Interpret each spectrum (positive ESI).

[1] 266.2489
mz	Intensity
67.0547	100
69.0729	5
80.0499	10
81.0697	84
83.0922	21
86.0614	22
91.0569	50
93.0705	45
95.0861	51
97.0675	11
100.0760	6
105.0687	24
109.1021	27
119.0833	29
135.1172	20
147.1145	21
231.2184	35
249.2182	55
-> Ion formula C17H32NO+; adduct and structure open. (p = 0.95). Retention 8.1 min.
Peak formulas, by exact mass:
  135.1172 C10H15+
  109.1021 C8H13+
  100.0760 C5H10NO+
  95.0861 C7H11+
  93.0705 C7H9+
  86.0614 C4H8NO+
  81.0697 C6H9+
  80.0499 C5H6N+
  67.0547 C5H7+

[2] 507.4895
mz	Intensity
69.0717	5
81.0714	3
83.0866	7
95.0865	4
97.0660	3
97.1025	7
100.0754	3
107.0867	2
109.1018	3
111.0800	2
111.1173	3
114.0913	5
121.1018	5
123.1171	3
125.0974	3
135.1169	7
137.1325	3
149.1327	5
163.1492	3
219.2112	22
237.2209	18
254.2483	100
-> Ion formula C32H63N2O2+; adduct and structure open. (p = 0.91). Retention 8.1 min.
Peak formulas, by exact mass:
  254.2483 C16H32NO+
  237.2209 C16H29O+
  219.2112 C16H27+
  149.1327 C11H17+
  135.1169 C10H15+
  121.1018 C9H13+
  114.0913 C6H12NO+
  97.1025 C7H13+
  83.0866 C6H11+

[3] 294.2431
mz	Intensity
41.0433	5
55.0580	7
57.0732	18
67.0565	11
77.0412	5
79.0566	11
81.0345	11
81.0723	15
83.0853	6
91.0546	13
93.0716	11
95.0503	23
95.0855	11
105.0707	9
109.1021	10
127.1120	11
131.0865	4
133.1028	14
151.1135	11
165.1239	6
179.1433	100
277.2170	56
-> Ion formula C18H32NO2+; adduct and structure open. (p = 0.99). Retention 8.0 min.
Peak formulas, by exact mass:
  277.2170 C18H29O2+
  179.1433 C12H19O+
  131.0865 C10H11+
  127.1120 C8H15O+
  109.1021 C8H13+
  105.0707 C8H9+
  95.0855 C7H11+
  95.0503 C6H7O+
  91.0546 C7H7+
  83.0853 C6H11+
  81.0345 C5H5O+

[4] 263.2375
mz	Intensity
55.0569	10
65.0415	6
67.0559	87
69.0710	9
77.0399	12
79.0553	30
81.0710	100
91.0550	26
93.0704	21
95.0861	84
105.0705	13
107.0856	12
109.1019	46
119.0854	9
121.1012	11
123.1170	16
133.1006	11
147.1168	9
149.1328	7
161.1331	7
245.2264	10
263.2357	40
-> Ion formula C18H31O+; adduct and structure open. (p = 1.00). Retention 8.3 min.
Peak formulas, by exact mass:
  263.2357 C18H31O+ precursor
  245.2264 C18H29+
  161.1331 C12H17+
  149.1328 C11H17+
  147.1168 C11H15+
  133.1006 C10H13+
  123.1170 C9H15+
  121.1012 C9H13+
  119.0854 C9H11+
  109.1019 C8H13+
  107.0856 C8H11+
  105.0705 C8H9+
  95.0861 C7H11+
  93.0704 C7H9+
  91.0550 C7H7+
  81.0710 C6H9+
  79.0553 C6H7+
  77.0399 C6H5+
  69.0710 C5H9+

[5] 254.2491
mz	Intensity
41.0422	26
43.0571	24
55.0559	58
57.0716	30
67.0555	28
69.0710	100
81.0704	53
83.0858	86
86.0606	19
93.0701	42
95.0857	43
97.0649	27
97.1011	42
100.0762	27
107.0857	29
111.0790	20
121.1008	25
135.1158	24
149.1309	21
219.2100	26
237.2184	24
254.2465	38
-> Ion formula C16H32NO+; adduct and structure open. (p = 1.00). Retention 8.1 min.
Peak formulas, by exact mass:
  254.2465 C16H32NO+ precursor
  219.2100 C16H27+
  121.1008 C9H13+
  107.0857 C8H11+
  100.0762 C5H10NO+
  97.1011 C7H13+
  97.0649 C6H9O+
  95.0857 C7H11+
  93.0701 C7H9+
  86.0606 C4H8NO+
  83.0858 C6H11+
  81.0704 C6H9+
  69.0710 C5H9+
  67.0555 C5H7+

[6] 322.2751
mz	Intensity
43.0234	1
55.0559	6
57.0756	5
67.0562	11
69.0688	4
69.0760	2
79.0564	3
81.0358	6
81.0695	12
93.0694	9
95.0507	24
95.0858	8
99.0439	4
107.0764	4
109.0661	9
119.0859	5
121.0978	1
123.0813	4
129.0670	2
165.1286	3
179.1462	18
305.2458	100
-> Ion formula C20H36NO2+; adduct and structure open. (p = 1.00). Retention 8.6 min.
Peak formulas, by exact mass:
  305.2458 C20H33O2+
  119.0859 C9H11+
  109.0661 C7H9O+
  99.0439 C5H7O2+
  95.0858 C7H11+
  93.0694 C7H9+
  81.0695 C6H9+
  69.0688 C5H9+

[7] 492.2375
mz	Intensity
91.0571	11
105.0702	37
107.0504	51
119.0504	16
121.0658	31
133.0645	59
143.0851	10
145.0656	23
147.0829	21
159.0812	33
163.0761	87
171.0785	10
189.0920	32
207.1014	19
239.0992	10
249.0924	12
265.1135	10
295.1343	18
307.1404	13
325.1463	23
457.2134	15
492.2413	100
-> Ion formula C29H34NO6+; adduct and structure open. (p = 0.99). Retention 8.7 min.
Peak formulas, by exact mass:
  492.2413 C29H34NO6+ precursor
  307.1404 C16H21NO5+•
  295.1343 C19H19O3+
  249.0924 C17H13O2+
  207.1014 C12H15O3+
  189.0920 C12H13O2+
  163.0761 C10H11O2+
  159.0812 C11H11O+
  145.0656 C10H9O+
  143.0851 C11H11+
  133.0645 C9H9O+
  121.0658 C8H9O+
  119.0504 C8H7O+
  107.0504 C7H7O+
  105.0702 C8H9+

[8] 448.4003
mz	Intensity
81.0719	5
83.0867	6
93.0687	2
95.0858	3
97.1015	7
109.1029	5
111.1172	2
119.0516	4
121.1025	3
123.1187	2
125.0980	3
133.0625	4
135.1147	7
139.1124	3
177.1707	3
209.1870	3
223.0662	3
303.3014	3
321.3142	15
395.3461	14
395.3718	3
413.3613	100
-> Ion formula C25H54NO5+; adduct and structure open. This ion alone may not settle the call. (p = 0.92). Retention 8.6 min.
Peak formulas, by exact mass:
  413.3613 C25H49O4+
  321.3142 C22H41O+
  97.1015 C7H13+
  83.0867 C6H11+

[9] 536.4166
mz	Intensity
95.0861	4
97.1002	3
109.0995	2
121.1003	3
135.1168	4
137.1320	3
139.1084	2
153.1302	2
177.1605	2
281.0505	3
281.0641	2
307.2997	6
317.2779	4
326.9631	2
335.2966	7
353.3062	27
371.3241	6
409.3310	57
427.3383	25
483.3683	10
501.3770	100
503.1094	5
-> Likely formula C28H54O8 ([M+NH4]+, ion C28H58NO8+). (p = 0.96). Retention 8.1 min.
Peak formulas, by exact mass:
  501.3770 C28H53O7+
  483.3683 C28H51O6+
  409.3310 C25H45O4+
Structure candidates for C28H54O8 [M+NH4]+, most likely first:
  O=C(CCCCCCCCCCCCCCCCCCCCC(=O)OCC(O)CO)OCC(O)CO (in silico) 15%
  O=C(CCCCCCCCCCCCCCCCCCCCC(=O)OC(CO)CO)OC(CO)CO (in silico) 5%
  CC(C)CCCCCCCCCCCCCCCC(CC(=O)OCC(O)CO)C(=O)OCC(O)CO 5%
  something else 75%

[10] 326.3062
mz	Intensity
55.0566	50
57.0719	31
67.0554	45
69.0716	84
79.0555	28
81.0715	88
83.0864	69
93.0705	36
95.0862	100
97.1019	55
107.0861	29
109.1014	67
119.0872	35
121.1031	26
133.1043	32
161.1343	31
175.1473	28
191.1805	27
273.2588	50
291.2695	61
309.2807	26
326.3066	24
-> Ion formula C20H40NO2+; adduct and structure open. (p = 1.00). Retention 8.1 min.
Peak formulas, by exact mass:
  326.3066 C20H40NO2+ precursor
  309.2807 C20H37O2+
  291.2695 C20H35O+
  273.2588 C20H33+
  175.1473 C13H19+
  109.1014 C8H13+
  107.0861 C8H11+
  97.1019 C7H13+
  95.0862 C7H11+
  93.0705 C7H9+
  83.0864 C6H11+
  79.0555 C6H7+
  67.0554 C5H7+

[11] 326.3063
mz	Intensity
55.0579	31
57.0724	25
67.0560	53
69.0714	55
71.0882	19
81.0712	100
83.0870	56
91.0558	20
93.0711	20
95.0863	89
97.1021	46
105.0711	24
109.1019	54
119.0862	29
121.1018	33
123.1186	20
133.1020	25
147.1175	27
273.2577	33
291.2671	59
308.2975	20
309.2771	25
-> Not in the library, but it fragments like FA 20:2 offset by +17.0265 = +H3N. 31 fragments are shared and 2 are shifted. That gives C20H40NO2+. Probably ammonia added, most simply the ammonium adduct of the same compound; the site is not known. The scaffold is a hypothesis. Retention 8.1 min.
Peak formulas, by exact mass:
  308.2975 C20H38NO+
  291.2671 C20H35O+
  273.2577 C20H33+
  147.1175 C11H15+
  133.1020 C10H13+
  121.1018 C9H13+
  119.0862 C9H11+
  109.1019 C8H13+
  105.0711 C8H9+
  97.1021 C7H13+
  95.0863 C7H11+
  93.0711 C7H9+
  83.0870 C6H11+
  81.0712 C6H9+

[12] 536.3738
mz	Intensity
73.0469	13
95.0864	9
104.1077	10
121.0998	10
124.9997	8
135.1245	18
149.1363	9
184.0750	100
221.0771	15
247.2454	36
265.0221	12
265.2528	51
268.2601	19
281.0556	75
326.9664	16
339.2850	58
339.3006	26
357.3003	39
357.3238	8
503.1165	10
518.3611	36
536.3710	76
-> LPC 19:1, C27H54NO7P, [M+H]+; lysophosphatidylcholine by its class-specific fragments. Retention 8.6 min.
Peak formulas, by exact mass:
  536.3710 C27H55NO7P+ precursor
  518.3611 C27H53NO6P+
  357.3003 C21H41O4+
  265.2528 C18H33O+
  124.9997 C2H6O4P+
  104.1077 C5H14NO+
  95.0864 C7H11+

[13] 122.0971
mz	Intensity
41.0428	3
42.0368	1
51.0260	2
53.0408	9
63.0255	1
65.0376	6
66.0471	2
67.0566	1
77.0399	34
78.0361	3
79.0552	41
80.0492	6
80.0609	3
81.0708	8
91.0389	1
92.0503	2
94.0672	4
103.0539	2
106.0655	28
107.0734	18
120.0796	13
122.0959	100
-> Likely formula C8H11N ([M+H]+, ion C8H12N+). (p = 0.98). Retention 8.6 min.
Peak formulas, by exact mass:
  122.0959 C8H12N+ precursor
  107.0734 C7H9N+•
  106.0655 C7H8N+
  92.0503 C6H6N+
  81.0708 C6H9+
  80.0492 C5H6N+
  79.0552 C6H7+
  77.0399 C6H5+
  65.0376 C5H5+
Structure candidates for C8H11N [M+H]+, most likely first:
  2,4,6-Trimethylpyridine, Cc1cc(C)nc(C)c1 28%
  2,3,6-trimethylpyridine, Cc1ccc(C)c(C)n1 6%
  2,3,5-Trimethylpyridine, Cc1cnc(C)c(C)c1 4%
  something else 62%

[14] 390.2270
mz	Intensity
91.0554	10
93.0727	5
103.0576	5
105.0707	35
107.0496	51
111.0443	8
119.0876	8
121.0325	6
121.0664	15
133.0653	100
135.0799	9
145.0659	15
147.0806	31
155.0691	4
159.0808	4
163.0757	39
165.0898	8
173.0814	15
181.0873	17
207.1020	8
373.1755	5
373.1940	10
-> Ion formula C22H32NO5+; adduct and structure open. (p = 0.99). Retention 8.6 min.
Peak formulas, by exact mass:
  207.1020 C12H15O3+
  181.0873 C10H13O3+
  173.0814 C8H13O4+
  163.0757 C10H11O2+
  159.0808 C11H11O+
  147.0806 C10H11O+
  145.0659 C10H9O+
  135.0799 C9H11O+
  133.0653 C9H9O+
  121.0664 C8H9O+
  111.0443 C6H7O2+
  107.0496 C7H7O+
  105.0707 C8H9+
  91.0554 C7H7+

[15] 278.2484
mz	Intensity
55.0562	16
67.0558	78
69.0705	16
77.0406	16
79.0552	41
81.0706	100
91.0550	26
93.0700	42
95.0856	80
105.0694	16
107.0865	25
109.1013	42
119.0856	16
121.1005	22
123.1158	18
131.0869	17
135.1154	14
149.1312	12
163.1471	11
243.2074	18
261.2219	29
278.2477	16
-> Ion formula C18H32NO+; adduct and structure open. (p = 0.98). Retention 8.0 min.
Peak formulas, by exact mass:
  278.2477 C18H32NO+ precursor
  261.2219 C18H29O+
  131.0869 C10H11+
  121.1005 C9H13+
  119.0856 C9H11+
  109.1013 C8H13+
  107.0865 C8H11+
  105.0694 C8H9+
  95.0856 C7H11+
  93.0700 C7H9+
  91.0550 C7H7+
  81.0706 C6H9+
  79.0552 C6H7+
  69.0705 C5H9+

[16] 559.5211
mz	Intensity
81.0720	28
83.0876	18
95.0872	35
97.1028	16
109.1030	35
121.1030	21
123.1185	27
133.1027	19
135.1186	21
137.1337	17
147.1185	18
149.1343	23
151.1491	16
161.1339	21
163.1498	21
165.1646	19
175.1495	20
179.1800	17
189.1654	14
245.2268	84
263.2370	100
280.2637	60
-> Ion formula C36H67N2O2+; adduct and structure open. (p = 0.97). Retention 8.3 min.
Peak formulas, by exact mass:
  280.2637 C18H34NO+
  263.2370 C18H31O+
  245.2268 C18H29+
  189.1654 C14H21+
  179.1800 C13H23+
  175.1495 C13H19+
  165.1646 C12H21+
  163.1498 C12H19+
  161.1339 C12H17+
  151.1491 C11H19+
  137.1337 C10H17+
  133.1027 C10H13+

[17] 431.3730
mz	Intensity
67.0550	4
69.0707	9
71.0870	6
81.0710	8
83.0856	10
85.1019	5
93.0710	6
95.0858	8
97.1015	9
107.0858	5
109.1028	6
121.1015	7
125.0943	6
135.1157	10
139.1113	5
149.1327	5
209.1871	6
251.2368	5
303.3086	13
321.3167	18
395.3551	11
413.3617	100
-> Likely formula C25H50O5 ([M+H]+, ion C25H51O5+). Likely class: Fatty Acyls. (p = 1.00). Retention 8.7 min.
Peak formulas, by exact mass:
  413.3617 C25H49O4+
  395.3551 C25H47O3+
  321.3167 C22H41O+
  149.1327 C11H17+
  139.1113 C9H15O+
  121.1015 C9H13+
  107.0858 C8H11+
  97.1015 C7H13+
  95.0858 C7H11+
  93.0710 C7H9+
  85.1019 C6H13+
  83.0856 C6H11+
  81.0710 C6H9+
  69.0707 C5H9+
  67.0550 C5H7+

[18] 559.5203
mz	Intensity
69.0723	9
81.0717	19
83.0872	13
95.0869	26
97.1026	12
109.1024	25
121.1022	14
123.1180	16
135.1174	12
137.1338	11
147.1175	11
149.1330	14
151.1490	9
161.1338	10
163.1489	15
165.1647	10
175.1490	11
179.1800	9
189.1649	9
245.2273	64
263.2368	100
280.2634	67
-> Ion formula C36H67N2O2+; adduct and structure open. (p = 0.97). Retention 8.3 min.
Peak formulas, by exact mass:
  280.2634 C18H34NO+
  263.2368 C18H31O+
  245.2273 C18H29+
  189.1649 C14H21+
  179.1800 C13H23+
  175.1490 C13H19+
  165.1647 C12H21+
  163.1489 C12H19+
  161.1338 C12H17+
  151.1490 C11H19+
  149.1330 C11H17+
  147.1175 C11H15+
  137.1338 C10H17+
  135.1174 C10H15+
  123.1180 C9H15+
  121.1022 C9H13+
  109.1024 C8H13+
  97.1026 C7H13+
  95.0869 C7H11+

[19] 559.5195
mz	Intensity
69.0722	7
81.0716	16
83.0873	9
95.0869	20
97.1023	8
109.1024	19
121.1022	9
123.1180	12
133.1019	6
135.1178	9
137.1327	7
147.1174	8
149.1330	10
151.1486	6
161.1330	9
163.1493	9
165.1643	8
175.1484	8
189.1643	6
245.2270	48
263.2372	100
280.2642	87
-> Ion formula C36H67N2O2+; adduct and structure open. (p = 0.97). Retention 8.3 min.
Peak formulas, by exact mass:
  280.2642 C18H34NO+
  263.2372 C18H31O+
  245.2270 C18H29+
  189.1643 C14H21+
  175.1484 C13H19+
  165.1643 C12H21+
  163.1493 C12H19+
  161.1330 C12H17+
  151.1486 C11H19+
  149.1330 C11H17+
  147.1174 C11H15+
  137.1327 C10H17+
  135.1178 C10H15+
  133.1019 C10H13+
  123.1180 C9H15+
  121.1022 C9H13+
  109.1024 C8H13+
  97.1023 C7H13+
  95.0869 C7H11+

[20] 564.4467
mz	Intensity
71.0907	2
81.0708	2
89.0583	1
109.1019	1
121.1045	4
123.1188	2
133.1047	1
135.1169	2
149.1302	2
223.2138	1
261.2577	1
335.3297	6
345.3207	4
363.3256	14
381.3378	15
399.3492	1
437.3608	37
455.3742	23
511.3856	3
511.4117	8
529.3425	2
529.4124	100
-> Likely formula C30H58O8 ([M+NH4]+, ion C30H62NO8+). Likely class: Glycerolipids. (p = 0.99). Retention 8.6 min.
Peak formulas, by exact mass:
  529.4124 C30H57O7+
  455.3742 C27H51O5+
  437.3608 C27H49O4+
Structure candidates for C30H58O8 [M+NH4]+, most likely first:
  bis(2,3-dihydroxypropyl) tetracosanedioate, O=C(CCCCCCCCCCCCCCCCCCCCCCC(=O)OCC(O)CO)OCC(O)CO 49%
  O=C(CCCCCCCCCCCCCCCCCCCCCCC(=O)OC(CO)CO)OC(CO)CO (in silico) 3%
  something else 48%

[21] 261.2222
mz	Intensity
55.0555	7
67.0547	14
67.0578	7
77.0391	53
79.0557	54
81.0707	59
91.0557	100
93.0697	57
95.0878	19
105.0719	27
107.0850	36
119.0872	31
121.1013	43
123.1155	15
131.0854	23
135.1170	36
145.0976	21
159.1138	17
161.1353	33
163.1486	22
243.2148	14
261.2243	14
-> Ion formula C18H29O+; adduct and structure open. (p = 1.00). Retention 8.0 min.
Peak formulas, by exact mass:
  261.2243 C18H29O+ precursor
  163.1486 C12H19+
  135.1170 C10H15+
  131.0854 C10H11+
  121.1013 C9H13+
  107.0850 C8H11+
  93.0697 C7H9+
  91.0557 C7H7+
  81.0707 C6H9+
  77.0391 C6H5+
  67.0547 C5H7+
  55.0555 C4H7+

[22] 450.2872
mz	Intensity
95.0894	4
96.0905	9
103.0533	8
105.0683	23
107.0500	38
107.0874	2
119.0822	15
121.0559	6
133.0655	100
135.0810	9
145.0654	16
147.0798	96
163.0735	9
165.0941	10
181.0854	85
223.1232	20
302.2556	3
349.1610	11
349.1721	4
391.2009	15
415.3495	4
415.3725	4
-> Likely formula C25H36O6 ([M+NH4]+, ion C25H40NO6+). (p = 0.96). Retention 8.6 min.
Peak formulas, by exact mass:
  181.0854 C10H13O3+
  147.0798 C10H11O+
  145.0654 C10H9O+
  135.0810 C9H11O+
  133.0655 C9H9O+
  107.0500 C7H7O+
  103.0533 C8H7+

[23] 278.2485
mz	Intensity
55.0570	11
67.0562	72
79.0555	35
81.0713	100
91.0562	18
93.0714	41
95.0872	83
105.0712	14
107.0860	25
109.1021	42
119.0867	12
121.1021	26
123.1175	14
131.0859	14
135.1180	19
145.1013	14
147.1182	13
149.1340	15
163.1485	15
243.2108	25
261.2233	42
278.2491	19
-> Ion formula C18H32NO+; adduct and structure open. (p = 0.98). Retention 8.0 min.
Peak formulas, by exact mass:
  278.2491 C18H32NO+ precursor
  261.2233 C18H29O+
  243.2108 C18H27+
  163.1485 C12H19+
  149.1340 C11H17+
  147.1182 C11H15+
  145.1013 C11H13+
  135.1180 C10H15+
  131.0859 C10H11+
  123.1175 C9H15+
  121.1021 C9H13+
  119.0867 C9H11+
  109.1021 C8H13+
  107.0860 C8H11+
  105.0712 C8H9+
  81.0713 C6H9+
  79.0555 C6H7+

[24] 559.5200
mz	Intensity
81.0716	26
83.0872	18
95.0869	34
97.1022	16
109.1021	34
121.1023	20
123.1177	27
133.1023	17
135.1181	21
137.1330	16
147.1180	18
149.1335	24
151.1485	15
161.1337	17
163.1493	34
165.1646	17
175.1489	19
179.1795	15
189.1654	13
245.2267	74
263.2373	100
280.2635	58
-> Ion formula C36H67N2O2+; adduct and structure open. (p = 0.97). Retention 8.4 min.
Peak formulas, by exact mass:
  280.2635 C18H34NO+
  263.2373 C18H31O+
  245.2267 C18H29+
  189.1654 C14H21+
  179.1795 C13H23+
  175.1489 C13H19+
  165.1646 C12H21+
  163.1493 C12H19+
  161.1337 C12H17+
  151.1485 C11H19+
  149.1335 C11H17+
  147.1180 C11H15+
  137.1330 C10H17+
  135.1181 C10H15+
  133.1023 C10H13+
  123.1177 C9H15+
  121.1023 C9H13+
  109.1021 C8H13+
  97.1022 C7H13+
  95.0869 C7H11+

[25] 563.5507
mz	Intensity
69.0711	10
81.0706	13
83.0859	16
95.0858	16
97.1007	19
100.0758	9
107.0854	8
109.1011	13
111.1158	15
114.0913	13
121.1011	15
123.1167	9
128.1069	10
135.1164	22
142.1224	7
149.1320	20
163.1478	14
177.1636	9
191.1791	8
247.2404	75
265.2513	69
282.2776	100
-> Ion formula C36H71N2O2+; adduct and structure open. (p = 1.00). Retention 8.7 min.
Peak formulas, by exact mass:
  282.2776 C18H36NO+
  265.2513 C18H33O+
  247.2404 C13H31N2O2+
  191.1791 C14H23+
  177.1636 C13H21+
  163.1478 C12H19+
  149.1320 C11H17+
  142.1224 C8H16NO+
  135.1164 C10H15+
  128.1069 C7H14NO+
  123.1167 C9H15+
  121.1011 C9H13+
  114.0913 C6H12NO+
  109.1011 C8H13+
  107.0854 C8H11+
  100.0758 C5H10NO+
  97.1007 C7H13+
  95.0858 C7H11+
  83.0859 C6H11+
  81.0706 C6H9+
  69.0711 C5H9+

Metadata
Source given for the study: unidentified soil organisms
Instrument: TripleTOF 5600
Study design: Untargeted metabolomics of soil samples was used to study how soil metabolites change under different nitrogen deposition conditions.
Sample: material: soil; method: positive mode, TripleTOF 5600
Dataset: Nitrogen deposition soil samples
